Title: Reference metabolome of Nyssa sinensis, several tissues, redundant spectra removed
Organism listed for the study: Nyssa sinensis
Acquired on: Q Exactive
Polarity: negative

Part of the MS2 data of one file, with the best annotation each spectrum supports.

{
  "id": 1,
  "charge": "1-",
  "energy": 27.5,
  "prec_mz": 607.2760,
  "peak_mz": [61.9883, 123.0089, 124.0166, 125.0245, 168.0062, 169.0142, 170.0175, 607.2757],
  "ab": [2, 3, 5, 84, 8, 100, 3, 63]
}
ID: Ion C31H43O12-, likely [M-H]- of C31H44O12; structure open.
Annotated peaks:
  m/z 607.2757 precursor
  m/z 169.0142 C7H5O5-
  m/z 125.0245 C6H5O3-

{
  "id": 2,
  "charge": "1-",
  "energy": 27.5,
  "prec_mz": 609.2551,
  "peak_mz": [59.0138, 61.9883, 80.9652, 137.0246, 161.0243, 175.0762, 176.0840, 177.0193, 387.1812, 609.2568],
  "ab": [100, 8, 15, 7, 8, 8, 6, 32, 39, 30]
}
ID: Composition C30H41O13-; not identified further.
Annotated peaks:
  m/z 609.2568 precursor
  m/z 387.1812 C22H27O6-
  m/z 177.0193 C9H5O4-
  m/z 175.0762 C11H11O2-
  m/z 161.0243 C9H5O3-
  m/z 137.0246 C7H5O3-
  m/z 59.0138 C2H3O2-

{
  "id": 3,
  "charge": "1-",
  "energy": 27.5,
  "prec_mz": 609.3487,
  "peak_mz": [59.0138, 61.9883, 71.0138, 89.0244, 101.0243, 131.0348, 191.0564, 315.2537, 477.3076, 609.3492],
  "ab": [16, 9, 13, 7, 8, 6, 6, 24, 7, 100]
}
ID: Composition C29H53O13-; not identified further. Likely class: Fatty Acyls.
Annotated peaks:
  m/z 609.3492 precursor
  m/z 477.3076 C24H45O9- (C5H8O4 lost)
  m/z 315.2537 C18H35O4-
  m/z 191.0564 C7H11O6-
  m/z 131.0348 C5H7O4-
  m/z 101.0243 C4H5O3-
  m/z 89.0244 C3H5O3-
  m/z 71.0138 C3H3O2-
  m/z 59.0138 C2H3O2-

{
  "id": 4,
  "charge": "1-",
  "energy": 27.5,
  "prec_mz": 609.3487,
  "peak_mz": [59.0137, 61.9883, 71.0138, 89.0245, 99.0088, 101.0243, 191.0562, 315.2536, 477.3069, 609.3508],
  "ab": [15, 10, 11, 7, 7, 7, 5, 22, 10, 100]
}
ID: Composition C29H53O13-; not identified further. Likely class: Fatty Acyls.
Annotated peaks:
  m/z 609.3508 precursor
  m/z 477.3069 C24H45O9- (C5H8O4 lost)
  m/z 315.2536 C18H35O4-
  m/z 191.0562 C7H11O6-
  m/z 101.0243 C4H5O3-
  m/z 99.0088 C4H3O3-
  m/z 89.0245 C3H5O3-
  m/z 71.0138 C3H3O2-
  m/z 59.0137 C2H3O2-

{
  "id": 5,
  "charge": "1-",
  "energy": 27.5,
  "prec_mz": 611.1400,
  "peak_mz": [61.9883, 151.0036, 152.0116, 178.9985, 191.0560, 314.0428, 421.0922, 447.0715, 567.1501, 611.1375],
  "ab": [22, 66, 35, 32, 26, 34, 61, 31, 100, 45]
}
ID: Tentative composition C30H27O14-.
Annotated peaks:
  m/z 611.1375 precursor
  m/z 567.1501 C29H27O12- (CO2 lost)
  m/z 447.0715 C24H15O9- (C6H12O5 lost)
  m/z 421.0922 C23H17O8- (C7H10O6 lost)
  m/z 314.0428 C16H10O7-•
  m/z 191.0560 C7H11O6-
  m/z 152.0116 C7H4O4-•

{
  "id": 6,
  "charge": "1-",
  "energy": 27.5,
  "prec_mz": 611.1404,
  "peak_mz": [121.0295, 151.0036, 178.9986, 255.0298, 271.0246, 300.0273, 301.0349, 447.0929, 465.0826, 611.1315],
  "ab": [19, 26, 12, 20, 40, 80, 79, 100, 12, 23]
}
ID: Ion C30H27O14-, likely [M-H]- of C30H28O14; structure open. Likely class: Flavonoids.
Annotated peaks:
  m/z 465.0826 C24H17O10- (C6H10O4 lost)
  m/z 447.0929 C21H19O11- (C9H8O3 lost)
  m/z 301.0349 C15H9O7-
  m/z 300.0273 C15H8O7-•
  m/z 121.0295 C7H5O2-

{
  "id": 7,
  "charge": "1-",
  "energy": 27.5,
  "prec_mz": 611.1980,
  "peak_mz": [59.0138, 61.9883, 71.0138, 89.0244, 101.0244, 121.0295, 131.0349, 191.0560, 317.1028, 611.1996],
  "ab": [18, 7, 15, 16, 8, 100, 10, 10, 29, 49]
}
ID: Ion C28H35O15-, likely [M-H]- of C28H36O15; structure open.
Annotated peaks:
  m/z 611.1996 precursor
  m/z 317.1028 C17H17O6-
  m/z 191.0560 C7H11O6-
  m/z 131.0349 C5H7O4-
  m/z 121.0295 C7H5O2-
  m/z 101.0244 C4H5O3-
  m/z 89.0244 C3H5O3-
  m/z 71.0138 C3H3O2-
  m/z 59.0138 C2H3O2-

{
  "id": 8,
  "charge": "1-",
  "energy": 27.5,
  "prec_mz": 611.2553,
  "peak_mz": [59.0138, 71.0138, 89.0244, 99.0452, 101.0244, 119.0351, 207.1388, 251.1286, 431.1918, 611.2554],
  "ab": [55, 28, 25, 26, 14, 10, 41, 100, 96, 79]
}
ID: Ion C26H43O16-, likely [M-H]- of C26H44O16; structure open.
Annotated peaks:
  m/z 611.2554 precursor
  m/z 431.1918 C20H31O10- (C6H12O6 lost)
  m/z 251.1286 C14H19O4-
  m/z 207.1388 C13H19O2-
  m/z 119.0351 C4H7O4-
  m/z 101.0244 C4H5O3-
  m/z 99.0452 C5H7O2-
  m/z 89.0244 C3H5O3-
  m/z 71.0138 C3H3O2-
  m/z 59.0138 C2H3O2-
